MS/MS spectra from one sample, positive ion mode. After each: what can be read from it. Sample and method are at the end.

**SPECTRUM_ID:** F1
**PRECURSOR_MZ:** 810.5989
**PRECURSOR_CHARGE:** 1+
mz: 60.0815, relInt: 6, label: C3H10N+; mz: 71.0735, relInt: 3; mz: 86.0968, relInt: 31, label: C5H12N+; mz: 98.9844, relInt: 3; mz: 124.9998, relInt: 20, label: C2H6O4P+
mz: 146.9816, relInt: 2; mz: 184.0732, relInt: 100; mz: 185.0767, relInt: 6
Assignment: Likely formula C46H84NO8P ([M+H]+, ion C46H85NO8P+). Likely class: Glycerophospholipids. tR 5.4 min.

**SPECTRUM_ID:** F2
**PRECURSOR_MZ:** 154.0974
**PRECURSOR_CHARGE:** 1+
mz: 69.0453, relInt: 23, label: C3H5N2+; mz: 70.0657, relInt: 33, label: C4H8N+; mz: 83.0496, relInt: 37, label: C5H7O+; mz: 85.0764, relInt: 24, label: C4H9N2+; mz: 95.0607, relInt: 38, label: C5H7N2+
mz: 110.0715, relInt: 55, label: C5H8N3+; mz: 111.0918, relInt: 33, label: C6H11N2+; mz: 112.0872, relInt: 100, label: C5H10N3+; mz: 136.0868, relInt: 30, label: C7H10N3+; mz: 154.0973, relInt: 22, label: C7H12N3O+ (precursor)
Assignment: The ion is C7H12N3O+. tR 5.5 min.

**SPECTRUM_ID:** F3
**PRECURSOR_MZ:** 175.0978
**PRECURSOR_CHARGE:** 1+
mz: 82.0530, relInt: 38; mz: 93.0451, relInt: 38, label: C5H5N2+; mz: 95.0607, relInt: 33, label: C5H7N2+; mz: 111.0555, relInt: 22; mz: 134.0712, relInt: 96, label: C7H8N3+
mz: 135.0667, relInt: 38, label: C6H7N4+; mz: 135.0791, relInt: 81, label: C7H9N3+•; mz: 136.0744, relInt: 32, label: C6H8N4+•; mz: 148.0868, relInt: 28, label: C8H10N3+; mz: 175.0979, relInt: 100, label: C9H11N4+ (precursor)
Assignment: The ion is C9H11N4+. tR 5.5 min.

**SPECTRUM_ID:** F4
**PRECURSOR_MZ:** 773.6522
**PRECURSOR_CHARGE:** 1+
mz: 60.0815, relInt: 6, label: C3H10N+; mz: 71.0735, relInt: 3; mz: 81.0704, relInt: 2; mz: 86.0969, relInt: 28, label: C5H12N+; mz: 98.9845, relInt: 3
mz: 104.1073, relInt: 2; mz: 124.9999, relInt: 20, label: C2H6O4P+; mz: 184.0733, relInt: 100; mz: 185.0770, relInt: 5; mz: 195.0029, relInt: 5
Assignment: [M+H]+ of SM 39:1;O2, C44H89N2O6P (rule-based lipid annotation). tR 5.6 min.

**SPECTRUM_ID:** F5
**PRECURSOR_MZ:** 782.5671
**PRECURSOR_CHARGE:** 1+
mz: 57.0706, relInt: 4, label: C4H9+; mz: 60.0815, relInt: 6, label: C3H10N+; mz: 71.0735, relInt: 7; mz: 81.0704, relInt: 5, label: C6H9+; mz: 86.0969, relInt: 48, label: C5H12N+
mz: 95.0859, relInt: 4, label: C7H11+; mz: 124.9999, relInt: 22; mz: 146.9817, relInt: 21, label: C2H5NaO4P+; mz: 184.0733, relInt: 100; mz: 599.4989, relInt: 4
Assignment: The ion is C42H82NNaO8P+. Likely class: Glycerophospholipids. tR 5.6 min.

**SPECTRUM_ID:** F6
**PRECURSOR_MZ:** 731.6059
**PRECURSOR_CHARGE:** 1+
mz: 60.0815, relInt: 6, label: C3H10N+; mz: 71.0735, relInt: 3; mz: 86.0969, relInt: 30, label: C5H12N+; mz: 98.9845, relInt: 3; mz: 104.1073, relInt: 3
mz: 124.9999, relInt: 21, label: C2H6O4P+; mz: 184.0733, relInt: 100; mz: 185.0769, relInt: 4
Assignment: Lipid: SM 36:1;O2 (C41H83N2O6P, [M+H]+). tR 5.6 min.

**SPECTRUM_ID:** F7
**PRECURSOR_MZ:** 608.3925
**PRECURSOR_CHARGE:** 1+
mz: 57.0706, relInt: 5, label: C4H9+; mz: 60.0815, relInt: 7, label: C3H10N+; mz: 67.0548, relInt: 5, label: C5H7+; mz: 71.0735, relInt: 5; mz: 86.0969, relInt: 38, label: C5H12N+
mz: 104.1072, relInt: 5, label: C5H14NO+; mz: 124.9999, relInt: 23, label: C2H6O4P+; mz: 184.0733, relInt: 100; mz: 185.0769, relInt: 6; mz: 608.3935, relInt: 6, label: C30H59NO9P+ (precursor)
Assignment: Likely formula C30H58NO9P ([M+H]+, ion C30H59NO9P+). Likely class: Glycerophospholipids. tR 5.7 min.

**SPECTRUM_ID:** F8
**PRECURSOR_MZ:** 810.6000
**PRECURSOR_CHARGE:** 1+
mz: 60.0815, relInt: 6, label: C3H10N+; mz: 70.0657, relInt: 5, label: C4H8N+; mz: 71.0736, relInt: 4; mz: 84.0812, relInt: 4; mz: 86.0969, relInt: 35, label: C5H12N+
mz: 98.9845, relInt: 4; mz: 104.1073, relInt: 3; mz: 124.9999, relInt: 22, label: C2H6O4P+; mz: 184.0733, relInt: 100; mz: 185.0769, relInt: 6
Assignment: Likely formula C46H84NO8P ([M+H]+, ion C46H85NO8P+). Likely class: Glycerophospholipids. tR 5.8 min.

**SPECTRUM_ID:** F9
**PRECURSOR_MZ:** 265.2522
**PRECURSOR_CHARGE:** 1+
mz: 57.0706, relInt: 63, label: C4H9+; mz: 67.0548, relInt: 83, label: C5H7+; mz: 69.0704, relInt: 81, label: C5H9+; mz: 81.0704, relInt: 95, label: C6H9+; mz: 84.9601, relInt: 65
mz: 95.0859, relInt: 100, label: C7H11+; mz: 208.8831, relInt: 71; mz: 214.8950, relInt: 66; mz: 242.8901, relInt: 70; mz: 265.2522, relInt: 97, label: C18H33O+ (precursor)
Assignment: The ion is C18H33O+. Likely class: Fatty Acyls. tR 7.0 min.

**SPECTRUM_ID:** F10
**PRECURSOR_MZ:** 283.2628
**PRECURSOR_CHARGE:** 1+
mz: 55.0549, relInt: 66, label: C4H7+; mz: 57.0706, relInt: 84, label: C4H9+; mz: 67.0549, relInt: 36, label: C5H7+; mz: 69.0705, relInt: 100, label: C5H9+; mz: 71.0861, relInt: 55, label: C5H11+
mz: 81.0704, relInt: 65, label: C6H9+; mz: 83.0860, relInt: 53, label: C6H11+; mz: 93.0703, relInt: 35, label: C7H9+; mz: 95.0859, relInt: 60, label: C7H11+; mz: 97.1015, relInt: 42, label: C7H13+
Assignment: FA 18:1, C18H34O2, [M+H]+ (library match). The chain is known only by its carbons and double bonds. (fatty acid). tR 7.0 min.

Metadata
Source: Mus musculus
Mass spectrometer: Q Exactive
Latitude and longitude as deposited: 35.19 N, 97.44 W
Extract: methanol-water (1:1)
Treatment: vehicle
Material: heart slices
Method: C8 column, positive mode, Q Exactive
Data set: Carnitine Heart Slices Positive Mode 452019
